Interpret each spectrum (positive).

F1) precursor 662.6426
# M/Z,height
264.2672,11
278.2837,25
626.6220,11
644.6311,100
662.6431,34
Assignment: The ion is C43H84NO3+. Likely class: Sphingolipids. Elutes at 514 s.
Peak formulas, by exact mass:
- 662.6431 C43H84NO3+ (precursor)
- 644.6311 C43H82NO2+ (H2O lost)
- 626.6220 C43H80NO+ (2 H2O lost)
- 278.2837 C19H36N+
- 264.2672 C18H34N+

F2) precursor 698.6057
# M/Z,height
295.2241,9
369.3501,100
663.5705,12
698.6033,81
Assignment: Likely formula C45H76O4 ([M+NH4]+, ion C45H80NO4+). Likely class: Steroids and steroid derivatives. Elutes at 509 s.
Peak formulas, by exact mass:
- 698.6033 C45H80NO4+ (precursor)
- 663.5705 C45H75O3+ (H2O + NH3 lost)
- 369.3501 C27H45+

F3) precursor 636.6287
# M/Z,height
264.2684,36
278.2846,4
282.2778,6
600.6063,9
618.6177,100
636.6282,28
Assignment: Lipid: Cer 18:1;O2/23:0 (C41H81NO3, [M+H]+). Double-bond positions are not determined. Elutes at 514 s.
Peak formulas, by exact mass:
- 636.6282 C41H82NO3+ (precursor)
- 618.6177 C41H80NO2+ (H2O lost)
- 600.6063 C41H78NO+ (2 H2O lost)
- 282.2778 C18H36NO+
- 278.2846 C19H36N+
- 264.2684 C18H34N+

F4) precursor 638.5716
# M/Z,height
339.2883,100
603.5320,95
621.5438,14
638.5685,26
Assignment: Lipid: DG 18:1_18:1 (C39H72O5, [M+NH4]+). Elutes at 478 s.
Peak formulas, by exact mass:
- 638.5685 C39H76NO5+ (precursor)
- 621.5438 C39H73O5+ (NH3 lost)
- 603.5320 C39H71O4+ (H2O + NH3 lost)
- 339.2883 C21H39O3+

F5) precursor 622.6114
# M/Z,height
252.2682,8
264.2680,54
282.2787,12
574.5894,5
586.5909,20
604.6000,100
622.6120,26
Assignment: Lipid: Cer 18:1;O2/22:0 (C40H79NO3, [M+H]+). Elutes at 503 s.
Peak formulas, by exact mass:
- 622.6120 C40H80NO3+ (precursor)
- 604.6000 C40H78NO2+ (H2O lost)
- 586.5909 C40H76NO+ (2 H2O lost)
- 574.5894 C39H76NO+ (CH4O2 lost)
- 282.2787 C18H36NO+
- 264.2680 C18H34N+
- 252.2682 C17H34N+

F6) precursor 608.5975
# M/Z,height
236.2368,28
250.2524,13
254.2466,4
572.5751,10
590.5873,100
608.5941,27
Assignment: The ion is C39H78NO3+. Likely class: Sphingolipids. Elutes at 491 s.
Peak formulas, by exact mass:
- 608.5941 C39H78NO3+ (precursor)
- 590.5873 C39H76NO2+ (H2O lost)
- 572.5751 C39H74NO+ (2 H2O lost)
- 254.2466 C16H32NO+
- 250.2524 C17H32N+
- 236.2368 C16H30N+

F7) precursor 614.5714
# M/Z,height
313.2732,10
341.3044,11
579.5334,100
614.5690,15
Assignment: Ion formula probably C37H76NO5+. Elutes at 502 s.
Peak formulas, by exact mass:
- 614.5690 C37H76NO5+ (precursor)
- 579.5334 C37H71O4+ (H2O + NH3 lost)
- 341.3044 C21H41O3+
- 313.2732 C19H37O3+

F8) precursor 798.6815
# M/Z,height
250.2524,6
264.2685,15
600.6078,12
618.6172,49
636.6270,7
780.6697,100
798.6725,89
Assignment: C47H92NO8+ fits the precursor and fragments; [M+H]+ of C47H91NO8. Structure not assigned. Elutes at 487 s.
Peak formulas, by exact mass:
- 798.6725 C47H92NO8+ (precursor)
- 780.6697 C47H90NO7+ (H2O lost)
- 636.6270 C41H82NO3+ (C6H10O5 lost)
- 618.6172 C41H80NO2+ (C6H12O6 lost)
- 600.6078 C41H78NO+ (C6H14O7 lost)
- 264.2685 C18H34N+
- 250.2524 C17H32N+

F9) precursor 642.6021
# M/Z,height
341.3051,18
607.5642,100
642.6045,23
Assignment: Ion formula probably C39H80NO5+. Elutes at 528 s.
Peak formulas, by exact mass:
- 642.6045 C39H80NO5+ (precursor)
- 607.5642 C39H75O4+ (H2O + NH3 lost)
- 341.3051 C21H41O3+

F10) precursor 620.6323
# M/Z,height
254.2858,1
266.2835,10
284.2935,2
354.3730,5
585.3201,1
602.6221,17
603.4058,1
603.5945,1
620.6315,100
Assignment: The ion is C41H82NO2+. Likely class: Sphingolipids. Elutes at 527 s.
Peak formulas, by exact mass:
- 620.6315 C41H82NO2+ (precursor)
- 602.6221 C41H80NO+ (H2O lost)
- 354.3730 C23H48NO+
- 284.2935 C18H38NO+
- 266.2835 C18H36N+
- 254.2858 C17H36N+

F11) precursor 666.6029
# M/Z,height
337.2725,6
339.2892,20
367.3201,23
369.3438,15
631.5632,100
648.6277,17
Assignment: Level 3: DG 18:1_20:1 | C41H76O5 | [M+NH4]+. Elutes at 509 s.
Peak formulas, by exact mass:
- 631.5632 C41H75O4+ (H2O + NH3 lost)
- 367.3201 C23H43O3+
- 339.2892 C21H39O3+
- 337.2725 C21H37O3+

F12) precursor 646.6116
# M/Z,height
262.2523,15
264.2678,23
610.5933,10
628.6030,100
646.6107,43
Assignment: The ion is C42H80NO3+. Likely class: Sphingolipids. Elutes at 486 s.
Peak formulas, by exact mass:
- 646.6107 C42H80NO3+ (precursor)
- 628.6030 C42H78NO2+ (H2O lost)
- 610.5933 C42H76NO+ (2 H2O lost)
- 264.2678 C18H34N+
- 262.2523 C18H32N+

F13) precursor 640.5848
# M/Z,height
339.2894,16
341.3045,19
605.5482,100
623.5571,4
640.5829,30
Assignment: Likely formula C39H74O5 ([M+NH4]+, ion C39H78NO5+). Likely class: Glycerolipids. Elutes at 506 s.
Peak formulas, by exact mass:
- 640.5829 C39H78NO5+ (precursor)
- 623.5571 C39H75O5+ (NH3 lost)
- 605.5482 C39H73O4+ (H2O + NH3 lost)
- 341.3045 C21H41O3+
- 339.2894 C21H39O3+

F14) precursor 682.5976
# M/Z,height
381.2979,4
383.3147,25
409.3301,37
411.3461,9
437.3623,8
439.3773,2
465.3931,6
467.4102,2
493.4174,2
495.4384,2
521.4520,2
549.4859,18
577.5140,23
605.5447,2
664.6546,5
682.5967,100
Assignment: [M+NH4]+ of TG 38:1, C41H76O6 (rule-based lipid annotation). Elutes at 525 s.
Peak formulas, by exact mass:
- 682.5967 C41H80NO6+ (precursor)
- 549.4859 C35H65O4+ (C6H15NO2 lost)
- 495.4384 C31H59O4+ (C10H21NO2 lost)
- 467.4102 C29H55O4+
- 465.3931 C29H53O4+
- 439.3773 C27H51O4+
- 437.3623 C27H49O4+
- 411.3461 C25H47O4+
- 409.3301 C25H45O4+
- 383.3147 C23H43O4+
- 381.2979 C23H41O4+

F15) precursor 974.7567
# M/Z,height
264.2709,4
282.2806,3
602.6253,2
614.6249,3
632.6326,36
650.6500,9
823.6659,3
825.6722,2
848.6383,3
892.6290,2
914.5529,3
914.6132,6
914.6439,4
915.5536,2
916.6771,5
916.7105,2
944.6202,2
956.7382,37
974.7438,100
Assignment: Likely formula C54H103NO13 ([M+H]+, ion C54H104NO13+). Likely class: Sphingolipids. Elutes at 488 s.
Peak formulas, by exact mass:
- 974.7438 C54H104NO13+ (precursor)
- 956.7382 C54H102NO12+ (H2O lost)
- 916.7105 C51H98NO12+ (C3H6O lost)
- 916.6771 C50H94NO13+ (C4H10 lost)
- 823.6659 C49H91O9+ (C5H13NO4 lost)
- 632.6326 C42H82NO2+
- 614.6249 C42H80NO+
- 602.6253 C41H80NO+
- 282.2806 C18H36NO+

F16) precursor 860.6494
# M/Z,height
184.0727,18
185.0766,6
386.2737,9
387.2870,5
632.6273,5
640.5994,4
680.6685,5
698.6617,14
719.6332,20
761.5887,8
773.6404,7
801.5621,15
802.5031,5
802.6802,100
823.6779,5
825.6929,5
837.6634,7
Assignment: Not annotated. Elutes at 492 s.

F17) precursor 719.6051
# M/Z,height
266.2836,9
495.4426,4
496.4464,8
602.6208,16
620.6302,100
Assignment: No confident match or formula. Elutes at 525 s.

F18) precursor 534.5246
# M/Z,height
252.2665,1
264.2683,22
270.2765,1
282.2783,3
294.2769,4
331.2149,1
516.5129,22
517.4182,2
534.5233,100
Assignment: Lipid: Cer 18:1;O2/17:0 (C35H69NO3, [M+H-H2O]+). Elutes at 506 s.
Peak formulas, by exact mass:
- 534.5233 C35H68NO2+ (precursor)
- 516.5129 C35H66NO+ (H2O lost)
- 294.2769 C19H36NO+
- 282.2783 C18H36NO+
- 264.2683 C18H34N+
- 252.2665 C17H34N+

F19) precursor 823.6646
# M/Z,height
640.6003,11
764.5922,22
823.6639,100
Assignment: Likely formula C46H93N2O6P ([M+Na]+, ion C46H93N2NaO6P+). Likely class: Sphingolipids. Elutes at 482 s.
Peak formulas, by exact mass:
- 823.6639 C46H93N2NaO6P+ (precursor)
- 764.5922 C43H84NNaO6P+ (C3H9N lost)

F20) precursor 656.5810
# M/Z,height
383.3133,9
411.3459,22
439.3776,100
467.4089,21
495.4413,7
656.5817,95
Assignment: triacylglycerol; TG 36:0; C39H74O6; [M+NH4]+. Sum composition; the individual chains are not resolved. Elutes at 517 s.
Peak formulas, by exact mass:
- 656.5817 C39H78NO6+ (precursor)
- 495.4413 C31H59O4+ (C8H19NO2 lost)
- 467.4089 C29H55O4+ (C10H23NO2 lost)
- 439.3776 C27H51O4+
- 411.3459 C25H47O4+
- 383.3133 C23H43O4+

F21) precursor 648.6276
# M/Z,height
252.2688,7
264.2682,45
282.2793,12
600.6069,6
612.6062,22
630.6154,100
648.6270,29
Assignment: ceramide; Cer 18:1;O2/24:1; C42H81NO3; [M+H]+. Elutes at 504 s.
Peak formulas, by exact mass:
- 648.6270 C42H82NO3+ (precursor)
- 630.6154 C42H80NO2+ (H2O lost)
- 612.6062 C42H78NO+ (2 H2O lost)
- 600.6069 C41H78NO+ (CH4O2 lost)
- 282.2793 C18H36NO+
- 264.2682 C18H34N+
- 252.2688 C17H34N+

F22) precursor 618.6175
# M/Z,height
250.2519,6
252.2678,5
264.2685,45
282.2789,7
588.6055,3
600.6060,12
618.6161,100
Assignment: The ion is C41H80NO2+. Likely class: Sphingolipids. Elutes at 517 s.
Peak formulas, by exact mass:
- 618.6161 C41H80NO2+ (precursor)
- 600.6060 C41H78NO+ (H2O lost)
- 588.6055 C40H78NO+ (CH2O lost)
- 282.2789 C18H36NO+
- 264.2685 C18H34N+
- 252.2678 C17H34N+
- 250.2519 C17H32N+

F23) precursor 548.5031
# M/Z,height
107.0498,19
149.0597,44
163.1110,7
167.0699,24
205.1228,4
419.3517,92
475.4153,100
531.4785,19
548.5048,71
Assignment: The ion is C35H66NO3+. Likely class: Fatty Acyls. Elutes at 486 s.
Peak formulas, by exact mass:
- 548.5048 C35H66NO3+ (precursor)
- 531.4785 C35H63O3+ (NH3 lost)
- 475.4153 C31H55O3+ (C4H11N lost)
- 419.3517 C27H47O3+ (C8H19N lost)
- 205.1228 C13H17O2+
- 167.0699 C9H11O3+
- 163.1110 C11H15O+
- 149.0597 C9H9O2+
- 107.0498 C7H7O+

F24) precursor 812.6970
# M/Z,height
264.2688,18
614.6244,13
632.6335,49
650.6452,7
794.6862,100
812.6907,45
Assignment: The ion is C48H94NO8+. Likely class: Sphingolipids. Elutes at 499 s.
Peak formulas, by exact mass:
- 812.6907 C48H94NO8+ (precursor)
- 794.6862 C48H92NO7+ (H2O lost)
- 650.6452 C42H84NO3+ (C6H10O5 lost)
- 632.6335 C42H82NO2+ (C6H12O6 lost)
- 614.6244 C42H80NO+ (C6H14O7 lost)
- 264.2688 C18H34N+

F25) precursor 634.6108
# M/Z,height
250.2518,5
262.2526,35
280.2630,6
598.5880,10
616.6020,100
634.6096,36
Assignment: Likely formula C41H79NO3 ([M+H]+, ion C41H80NO3+). Elutes at 494 s.
Peak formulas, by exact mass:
- 634.6096 C41H80NO3+ (precursor)
- 616.6020 C41H78NO2+ (H2O lost)
- 598.5880 C41H76NO+ (2 H2O lost)
- 280.2630 C18H34NO+
- 262.2526 C18H32N+
- 250.2518 C17H32N+

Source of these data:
Sample metadata: run type: pooled QC; method: reversed-phase LC-MS, positive mode, QTOF
Project: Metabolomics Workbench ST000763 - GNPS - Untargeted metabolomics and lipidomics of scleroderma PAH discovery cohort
